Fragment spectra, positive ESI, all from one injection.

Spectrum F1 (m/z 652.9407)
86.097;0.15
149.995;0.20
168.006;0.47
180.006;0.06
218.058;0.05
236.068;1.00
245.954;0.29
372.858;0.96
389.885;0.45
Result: Unknown. Eluted at 7.9 min.

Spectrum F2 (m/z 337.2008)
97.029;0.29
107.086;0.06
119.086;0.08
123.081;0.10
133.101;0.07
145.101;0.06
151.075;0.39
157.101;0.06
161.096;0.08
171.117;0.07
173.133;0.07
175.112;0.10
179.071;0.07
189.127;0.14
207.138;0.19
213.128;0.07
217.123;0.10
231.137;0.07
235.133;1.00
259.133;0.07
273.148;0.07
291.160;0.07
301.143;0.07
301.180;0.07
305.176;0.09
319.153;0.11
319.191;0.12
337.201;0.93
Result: Composition C19H29O5+; not identified further. Eluted at 7.9 min.
Fragment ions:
  97.029 = C5H5O2+
  107.086 = C8H11+
  119.086 = C9H11+
  123.081 = C8H11O+
  151.075 = C9H11O2+
  157.101 = C12H13+
  161.096 = C11H13O+
  171.117 = C13H15+
  173.133 = C13H17+
  175.112 = C12H15O+
  179.071 = C10H11O3+
  189.127 = C13H17O+
  207.138 = C13H19O2+
  217.123 = C14H17O2+
  235.133 = C14H19O3+
  291.160 = C17H23O4+
  301.180 = C19H25O3+
  305.176 = C18H25O4+
  319.191 = C19H27O4+
  337.201 = C19H29O5+ precursor

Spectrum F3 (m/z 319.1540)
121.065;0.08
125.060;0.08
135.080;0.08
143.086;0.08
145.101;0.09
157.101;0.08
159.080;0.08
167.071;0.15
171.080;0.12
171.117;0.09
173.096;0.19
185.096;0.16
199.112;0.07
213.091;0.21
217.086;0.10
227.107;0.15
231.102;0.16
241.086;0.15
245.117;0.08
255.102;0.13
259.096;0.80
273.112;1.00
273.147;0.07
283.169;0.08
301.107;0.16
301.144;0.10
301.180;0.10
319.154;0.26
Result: Composition C18H23O5+; not identified further. Eluted at 7.9 min.
Fragment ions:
  121.065 = C8H9O+
  125.060 = C7H9O2+
  135.080 = C9H11O+
  143.086 = C11H11+
  157.101 = C12H13+
  159.080 = C11H11O+
  167.071 = C9H11O3+
  171.080 = C12H11O+
  171.117 = C13H15+
  173.096 = C12H13O+
  185.096 = C13H13O+
  199.112 = C14H15O+
  213.091 = C14H13O2+
  217.086 = C13H13O3+
  227.107 = C15H15O2+
  231.102 = C14H15O3+
  241.086 = C15H13O3+
  245.117 = C15H17O3+
  255.102 = C16H15O3+
  259.096 = C15H15O4+
  273.112 = C16H17O4+
  301.144 = C18H21O4+
  319.154 = C18H23O5+ precursor

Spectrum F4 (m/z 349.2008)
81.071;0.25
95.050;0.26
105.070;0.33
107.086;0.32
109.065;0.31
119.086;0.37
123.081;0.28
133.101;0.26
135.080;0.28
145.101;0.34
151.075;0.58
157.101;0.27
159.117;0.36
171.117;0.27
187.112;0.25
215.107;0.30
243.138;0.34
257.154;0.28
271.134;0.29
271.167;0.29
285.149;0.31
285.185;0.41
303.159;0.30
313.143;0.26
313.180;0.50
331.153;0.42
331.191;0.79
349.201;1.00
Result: Composition C20H29O5+; not identified further. Eluted at 7.9 min.
Fragment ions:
  81.071 = C6H9+
  95.050 = C6H7O+
  105.070 = C8H9+
  107.086 = C8H11+
  109.065 = C7H9O+
  119.086 = C9H11+
  123.081 = C8H11O+
  135.080 = C9H11O+
  151.075 = C9H11O2+
  157.101 = C12H13+
  159.117 = C12H15+
  171.117 = C13H15+
  187.112 = C13H15O+
  215.107 = C14H15O2+
  243.138 = C16H19O2+
  257.154 = C17H21O2+
  271.134 = C17H19O3+
  285.149 = C18H21O3+
  285.185 = C19H25O2+
  303.159 = C18H23O4+
  313.180 = C20H25O3+
  331.191 = C20H27O4+
  349.201 = C20H29O5+ precursor

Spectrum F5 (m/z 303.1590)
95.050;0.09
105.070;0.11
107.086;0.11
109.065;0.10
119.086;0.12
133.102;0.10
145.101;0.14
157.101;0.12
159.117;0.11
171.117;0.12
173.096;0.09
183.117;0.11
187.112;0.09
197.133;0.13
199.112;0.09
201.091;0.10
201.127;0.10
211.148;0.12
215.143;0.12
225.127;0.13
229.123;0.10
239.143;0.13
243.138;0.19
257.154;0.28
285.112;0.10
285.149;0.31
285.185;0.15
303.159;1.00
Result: Composition C18H23O4+; not identified further. Eluted at 7.9 min.
Fragment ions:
  95.050 = C6H7O+
  105.070 = C8H9+
  107.086 = C8H11+
  109.065 = C7H9O+
  119.086 = C9H11+
  157.101 = C12H13+
  159.117 = C12H15+
  171.117 = C13H15+
  173.096 = C12H13O+
  183.117 = C14H15+
  187.112 = C13H15O+
  197.133 = C15H17+
  199.112 = C14H15O+
  201.091 = C13H13O2+
  201.127 = C14H17O+
  211.148 = C16H19+
  225.127 = C16H17O+
  229.123 = C15H17O2+
  239.143 = C17H19O+
  257.154 = C17H21O2+
  285.149 = C18H21O3+
  303.159 = C18H23O4+ precursor

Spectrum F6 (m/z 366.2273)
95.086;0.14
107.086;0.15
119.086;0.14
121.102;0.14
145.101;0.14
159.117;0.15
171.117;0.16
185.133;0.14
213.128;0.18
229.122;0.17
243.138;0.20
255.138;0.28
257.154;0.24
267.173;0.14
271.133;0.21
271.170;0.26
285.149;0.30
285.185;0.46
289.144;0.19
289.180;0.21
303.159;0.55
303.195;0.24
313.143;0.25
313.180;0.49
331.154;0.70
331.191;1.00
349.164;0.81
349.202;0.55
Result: Likely formula C20H28O5 ([M+NH4]+, ion C20H32NO5+). Eluted at 7.9 min.
Fragment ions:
  95.086 = C7H11+
  107.086 = C8H11+
  119.086 = C9H11+
  121.102 = C9H13+
  159.117 = C12H15+
  171.117 = C13H15+
  185.133 = C14H17+
  257.154 = C17H21O2+
  271.133 = C17H19O3+
  271.170 = C18H23O2+
  285.149 = C18H21O3+
  285.185 = C19H25O2+
  289.144 = C17H21O4+
  289.180 = C18H25O3+
  303.159 = C18H23O4+
  313.180 = C20H25O3+
  331.191 = C20H27O4+
  349.202 = C20H29O5+

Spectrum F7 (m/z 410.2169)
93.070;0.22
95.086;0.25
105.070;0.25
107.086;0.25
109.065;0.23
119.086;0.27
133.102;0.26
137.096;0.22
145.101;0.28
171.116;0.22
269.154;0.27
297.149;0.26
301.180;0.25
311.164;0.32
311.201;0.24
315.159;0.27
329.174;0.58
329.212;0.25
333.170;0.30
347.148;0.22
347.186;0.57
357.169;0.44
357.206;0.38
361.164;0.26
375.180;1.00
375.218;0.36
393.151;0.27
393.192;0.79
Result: Likely formula C21H28O7 ([M+NH4]+, ion C21H32NO7+). Eluted at 7.9 min.
Fragment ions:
  93.070 = C7H9+
  95.086 = C7H11+
  105.070 = C8H9+
  107.086 = C8H11+
  109.065 = C7H9O+
  119.086 = C9H11+
  137.096 = C9H13O+
  171.116 = C13H15+
  269.154 = C18H21O2+
  297.149 = C19H21O3+
  301.180 = C19H25O3+
  311.164 = C20H23O3+
  333.170 = C19H25O5+
  347.186 = C20H27O5+
  375.180 = C21H27O6+
  393.192 = C21H29O7+

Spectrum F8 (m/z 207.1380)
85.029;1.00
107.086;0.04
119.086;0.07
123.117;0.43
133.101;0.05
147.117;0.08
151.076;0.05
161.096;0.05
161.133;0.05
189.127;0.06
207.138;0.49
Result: Composition C13H19O2+; not identified further. Eluted at 8.0 min.
Fragment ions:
  85.029 = C4H5O2+
  107.086 = C8H11+
  119.086 = C9H11+
  123.117 = C9H15+
  147.117 = C11H15+
  151.076 = C9H11O2+
  161.096 = C11H13O+
  161.133 = C12H17+
  189.127 = C13H17O+
  207.138 = C13H19O2+ precursor

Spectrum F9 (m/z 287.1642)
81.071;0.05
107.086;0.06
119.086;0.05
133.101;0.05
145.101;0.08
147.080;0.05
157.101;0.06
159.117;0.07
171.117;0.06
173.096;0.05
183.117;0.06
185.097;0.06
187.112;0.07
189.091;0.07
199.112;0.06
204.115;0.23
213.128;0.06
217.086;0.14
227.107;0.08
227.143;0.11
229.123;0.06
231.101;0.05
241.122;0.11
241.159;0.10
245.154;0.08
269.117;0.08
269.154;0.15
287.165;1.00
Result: Composition C18H23O3+; not identified further. Eluted at 8.0 min.
Fragment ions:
  81.071 = C6H9+
  107.086 = C8H11+
  119.086 = C9H11+
  147.080 = C10H11O+
  157.101 = C12H13+
  159.117 = C12H15+
  171.117 = C13H15+
  173.096 = C12H13O+
  183.117 = C14H15+
  185.097 = C13H13O+
  187.112 = C13H15O+
  189.091 = C12H13O2+
  199.112 = C14H15O+
  204.115 = C13H16O2+•
  213.128 = C15H17O+
  217.086 = C13H13O3+
  227.107 = C15H15O2+
  227.143 = C16H19O+
  229.123 = C15H17O2+
  241.122 = C16H17O2+
  241.159 = C17H21O+
  245.154 = C16H21O2+
  269.154 = C18H21O2+
  287.165 = C18H23O3+ precursor

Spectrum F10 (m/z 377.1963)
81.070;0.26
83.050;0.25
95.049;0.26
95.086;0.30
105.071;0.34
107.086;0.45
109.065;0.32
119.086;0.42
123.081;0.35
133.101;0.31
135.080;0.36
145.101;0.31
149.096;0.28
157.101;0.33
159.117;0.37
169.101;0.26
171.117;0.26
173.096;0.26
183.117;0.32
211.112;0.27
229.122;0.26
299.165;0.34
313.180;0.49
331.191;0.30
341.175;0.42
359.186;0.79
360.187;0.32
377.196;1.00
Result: Composition C21H29O6+; not identified further. Eluted at 8.0 min.
Fragment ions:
  81.070 = C6H9+
  83.050 = C5H7O+
  95.049 = C6H7O+
  95.086 = C7H11+
  105.071 = C8H9+
  107.086 = C8H11+
  109.065 = C7H9O+
  119.086 = C9H11+
  123.081 = C8H11O+
  135.080 = C9H11O+
  149.096 = C10H13O+
  157.101 = C12H13+
  159.117 = C12H15+
  169.101 = C13H13+
  171.117 = C13H15+
  173.096 = C12H13O+
  183.117 = C14H15+
  211.112 = C15H15O+
  299.165 = C19H23O3+
  313.180 = C20H25O3+
  331.191 = C20H27O4+
  341.175 = C21H25O4+
  359.186 = C21H27O5+
  377.196 = C21H29O6+ precursor

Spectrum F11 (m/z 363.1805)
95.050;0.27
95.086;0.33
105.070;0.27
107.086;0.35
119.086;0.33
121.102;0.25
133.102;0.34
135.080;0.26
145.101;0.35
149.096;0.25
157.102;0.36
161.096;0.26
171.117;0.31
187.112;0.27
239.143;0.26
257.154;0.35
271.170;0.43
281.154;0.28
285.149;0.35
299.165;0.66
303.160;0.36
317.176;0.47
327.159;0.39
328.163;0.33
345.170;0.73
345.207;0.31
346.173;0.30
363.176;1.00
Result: No confident match or formula. Eluted at 8.0 min.

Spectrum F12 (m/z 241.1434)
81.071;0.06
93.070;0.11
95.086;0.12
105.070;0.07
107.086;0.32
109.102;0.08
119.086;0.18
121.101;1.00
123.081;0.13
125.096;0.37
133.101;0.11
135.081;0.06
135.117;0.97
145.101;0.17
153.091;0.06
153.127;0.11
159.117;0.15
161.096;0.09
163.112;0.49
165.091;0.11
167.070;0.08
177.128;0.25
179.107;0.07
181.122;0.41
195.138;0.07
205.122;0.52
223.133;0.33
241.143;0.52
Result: Likely formula C13H20O4 ([M+H]+, ion C13H21O4+). Eluted at 8.0 min.
Fragment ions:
  81.071 = C6H9+
  93.070 = C7H9+
  95.086 = C7H11+
  105.070 = C8H9+
  107.086 = C8H11+
  109.102 = C8H13+
  119.086 = C9H11+
  121.101 = C9H13+
  123.081 = C8H11O+
  125.096 = C8H13O+
  135.081 = C9H11O+
  135.117 = C10H15+
  153.091 = C9H13O2+
  153.127 = C10H17O+
  159.117 = C12H15+
  161.096 = C11H13O+
  163.112 = C11H15O+
  165.091 = C10H13O2+
  167.070 = C9H11O3+
  177.128 = C12H17O+
  179.107 = C11H15O2+
  181.122 = C11H17O2+
  195.138 = C12H19O2+
  205.122 = C13H17O2+
  223.133 = C13H19O3+
  241.143 = C13H21O4+ precursor

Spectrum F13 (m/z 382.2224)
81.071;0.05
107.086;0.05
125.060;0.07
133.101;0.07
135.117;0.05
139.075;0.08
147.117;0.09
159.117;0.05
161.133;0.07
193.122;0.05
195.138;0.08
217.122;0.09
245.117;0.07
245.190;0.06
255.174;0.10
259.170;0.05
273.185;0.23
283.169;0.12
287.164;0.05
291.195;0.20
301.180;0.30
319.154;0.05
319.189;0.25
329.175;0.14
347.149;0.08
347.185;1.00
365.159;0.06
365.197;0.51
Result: Likely formula C20H28O6 ([M+NH4]+, ion C20H32NO6+). Eluted at 8.0 min.
Fragment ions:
  81.071 = C6H9+
  107.086 = C8H11+
  125.060 = C7H9O2+
  135.117 = C10H15+
  139.075 = C8H11O2+
  147.117 = C11H15+
  159.117 = C12H15+
  161.133 = C12H17+
  193.122 = C12H17O2+
  195.138 = C12H19O2+
  217.122 = C14H17O2+
  245.190 = C17H25O+
  255.174 = C18H23O+
  259.170 = C17H23O2+
  347.185 = C20H27O5+
  365.197 = C20H29O6+

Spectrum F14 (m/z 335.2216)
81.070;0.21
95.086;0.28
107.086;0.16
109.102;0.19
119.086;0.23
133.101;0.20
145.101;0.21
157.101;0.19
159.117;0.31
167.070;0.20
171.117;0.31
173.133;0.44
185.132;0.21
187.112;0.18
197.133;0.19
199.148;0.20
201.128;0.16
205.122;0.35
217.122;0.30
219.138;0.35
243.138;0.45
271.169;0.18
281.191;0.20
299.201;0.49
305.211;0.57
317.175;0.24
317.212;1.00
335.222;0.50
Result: Composition C20H31O4+; not identified further. Eluted at 8.1 min.
Fragment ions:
  81.070 = C6H9+
  95.086 = C7H11+
  107.086 = C8H11+
  109.102 = C8H13+
  119.086 = C9H11+
  157.101 = C12H13+
  159.117 = C12H15+
  167.070 = C9H11O3+
  171.117 = C13H15+
  173.133 = C13H17+
  185.132 = C14H17+
  187.112 = C13H15O+
  199.148 = C15H19+
  201.128 = C14H17O+
  205.122 = C13H17O2+
  217.122 = C14H17O2+
  271.169 = C18H23O2+
  281.191 = C20H25O+
  299.201 = C20H27O2+
  305.211 = C19H29O3+
  317.212 = C20H29O3+
  335.222 = C20H31O4+ precursor

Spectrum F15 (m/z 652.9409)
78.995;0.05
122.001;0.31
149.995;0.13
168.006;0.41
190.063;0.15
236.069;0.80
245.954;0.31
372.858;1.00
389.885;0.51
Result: Unknown. Eluted at 8.1 min.

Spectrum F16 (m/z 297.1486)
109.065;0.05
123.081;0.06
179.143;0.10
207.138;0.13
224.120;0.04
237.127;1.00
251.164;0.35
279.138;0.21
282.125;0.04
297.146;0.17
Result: Composition C19H21O3+; not identified further. Eluted at 8.1 min.
Fragment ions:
  109.065 = C7H9O+
  123.081 = C8H11O+
  237.127 = C17H17O+
  297.146 = C19H21O3+ precursor

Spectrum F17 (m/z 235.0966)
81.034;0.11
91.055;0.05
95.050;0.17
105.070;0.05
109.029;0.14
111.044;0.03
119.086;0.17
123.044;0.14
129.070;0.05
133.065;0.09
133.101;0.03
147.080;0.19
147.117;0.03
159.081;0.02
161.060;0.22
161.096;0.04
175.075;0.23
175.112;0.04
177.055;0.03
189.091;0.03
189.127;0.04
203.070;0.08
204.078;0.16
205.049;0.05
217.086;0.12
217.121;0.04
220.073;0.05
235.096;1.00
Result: Composition C13H15O4+; not identified further. Eluted at 8.1 min.
Fragment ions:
  81.034 = C5H5O+
  91.055 = C7H7+
  95.050 = C6H7O+
  105.070 = C8H9+
  109.029 = C6H5O2+
  111.044 = C6H7O2+
  119.086 = C9H11+
  123.044 = C7H7O2+
  129.070 = C10H9+
  133.065 = C9H9O+
  147.080 = C10H11O+
  147.117 = C11H15+
  159.081 = C11H11O+
  161.060 = C10H9O2+
  161.096 = C11H13O+
  175.075 = C11H11O2+
  177.055 = C10H9O3+
  189.091 = C12H13O2+
  203.070 = C12H11O3+
  204.078 = C12H12O3+•
  217.086 = C13H13O3+
  220.073 = C12H12O4+•
  235.096 = C13H15O4+ precursor

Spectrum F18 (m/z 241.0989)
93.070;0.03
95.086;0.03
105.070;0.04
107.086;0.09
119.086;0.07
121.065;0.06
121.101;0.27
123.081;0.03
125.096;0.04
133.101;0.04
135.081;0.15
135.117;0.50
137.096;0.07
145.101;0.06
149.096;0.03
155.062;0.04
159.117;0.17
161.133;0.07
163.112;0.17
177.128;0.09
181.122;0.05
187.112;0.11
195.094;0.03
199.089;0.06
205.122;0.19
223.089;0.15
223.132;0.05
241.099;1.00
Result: Composition C13H18ClO2+; not identified further. Eluted at 8.1 min.
Fragment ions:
  93.070 = C7H9+
  95.086 = C7H11+
  105.070 = C8H9+
  107.086 = C8H11+
  119.086 = C9H11+
  121.065 = C8H9O+
  121.101 = C9H13+
  123.081 = C8H11O+
  125.096 = C8H13O+
  135.081 = C9H11O+
  135.117 = C10H15+
  137.096 = C9H13O+
  149.096 = C10H13O+
  155.062 = C9H12Cl+
  159.117 = C12H15+
  161.133 = C12H17+
  163.112 = C11H15O+
  177.128 = C12H17O+
  181.122 = C11H17O2+
  187.112 = C13H15O+
  195.094 = C12H16Cl+
  199.089 = C11H16ClO+
  205.122 = C13H17O2+
  223.089 = C13H16ClO+
  241.099 = C13H18ClO2+ precursor

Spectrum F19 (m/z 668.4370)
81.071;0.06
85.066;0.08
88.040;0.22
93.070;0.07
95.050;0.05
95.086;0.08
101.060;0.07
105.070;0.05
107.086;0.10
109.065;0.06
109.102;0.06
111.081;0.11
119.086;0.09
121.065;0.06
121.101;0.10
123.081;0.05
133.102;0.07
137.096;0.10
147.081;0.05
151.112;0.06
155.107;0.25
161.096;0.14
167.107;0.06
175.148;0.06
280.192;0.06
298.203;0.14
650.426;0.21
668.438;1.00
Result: Composition C36H62NO10+; not identified further. Eluted at 8.1 min.
Fragment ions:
  81.071 = C6H9+
  85.066 = C5H9O+
  88.040 = C3H6NO2+
  93.070 = C7H9+
  95.050 = C6H7O+
  95.086 = C7H11+
  101.060 = C5H9O2+
  105.070 = C8H9+
  107.086 = C8H11+
  109.065 = C7H9O+
  109.102 = C8H13+
  111.081 = C7H11O+
  119.086 = C9H11+
  121.065 = C8H9O+
  121.101 = C9H13+
  123.081 = C8H11O+
  137.096 = C9H13O+
  147.081 = C10H11O+
  151.112 = C10H15O+
  155.107 = C9H15O2+
  161.096 = C11H13O+
  167.107 = C10H15O2+
  175.148 = C13H19+
  280.192 = C16H26NO3+
  298.203 = C16H28NO4+
  668.438 = C36H62NO10+ precursor

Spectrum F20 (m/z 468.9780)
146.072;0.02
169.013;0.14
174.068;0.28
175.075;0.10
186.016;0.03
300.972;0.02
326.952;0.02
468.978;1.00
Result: No confident match or formula. Eluted at 8.2 min.

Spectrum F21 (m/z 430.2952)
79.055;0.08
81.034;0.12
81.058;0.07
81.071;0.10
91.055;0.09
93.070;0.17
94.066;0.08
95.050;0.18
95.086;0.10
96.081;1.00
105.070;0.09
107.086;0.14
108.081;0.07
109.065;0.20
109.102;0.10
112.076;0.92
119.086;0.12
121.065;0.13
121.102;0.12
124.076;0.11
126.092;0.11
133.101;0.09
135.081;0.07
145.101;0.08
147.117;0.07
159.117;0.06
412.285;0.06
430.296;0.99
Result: Composition C26H40NO4+; not identified further. Eluted at 8.2 min.
Fragment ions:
  79.055 = C6H7+
  81.034 = C5H5O+
  81.071 = C6H9+
  91.055 = C7H7+
  93.070 = C7H9+
  94.066 = C6H8N+
  95.050 = C6H7O+
  95.086 = C7H11+
  96.081 = C6H10N+
  105.070 = C8H9+
  107.086 = C8H11+
  108.081 = C7H10N+
  109.065 = C7H9O+
  109.102 = C8H13+
  112.076 = C6H10NO+
  119.086 = C9H11+
  121.065 = C8H9O+
  121.102 = C9H13+
  124.076 = C7H10NO+
  126.092 = C7H12NO+
  135.081 = C9H11O+
  147.117 = C11H15+
  159.117 = C12H15+
  412.285 = C26H38NO3+
  430.296 = C26H40NO4+ precursor

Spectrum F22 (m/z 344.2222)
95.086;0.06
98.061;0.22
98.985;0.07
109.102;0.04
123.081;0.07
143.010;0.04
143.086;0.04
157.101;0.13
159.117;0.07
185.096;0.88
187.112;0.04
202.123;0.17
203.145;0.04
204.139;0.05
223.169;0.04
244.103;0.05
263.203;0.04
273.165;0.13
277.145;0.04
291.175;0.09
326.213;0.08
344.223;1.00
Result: Composition C21H30NO3+; not identified further. Eluted at 8.2 min.
Fragment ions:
  95.086 = C7H11+
  98.061 = C5H8NO+
  109.102 = C8H13+
  123.081 = C8H11O+
  143.086 = C11H11+
  157.101 = C12H13+
  159.117 = C12H15+
  185.096 = C13H13O+
  187.112 = C13H15O+
  202.123 = C13H16NO+
  203.145 = C14H19O+
  204.139 = C13H18NO+
  223.169 = C14H23O2+
  273.165 = C21H21+
  291.175 = C21H23O+
  326.213 = C21H28NO2+
  344.223 = C21H30NO3+ precursor

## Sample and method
Source given for the study: environmental samples
MS platform: Q Exactive
Preparation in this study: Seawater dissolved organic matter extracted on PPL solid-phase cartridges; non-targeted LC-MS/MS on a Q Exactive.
Extract: PPL solid-phase extraction
Setting: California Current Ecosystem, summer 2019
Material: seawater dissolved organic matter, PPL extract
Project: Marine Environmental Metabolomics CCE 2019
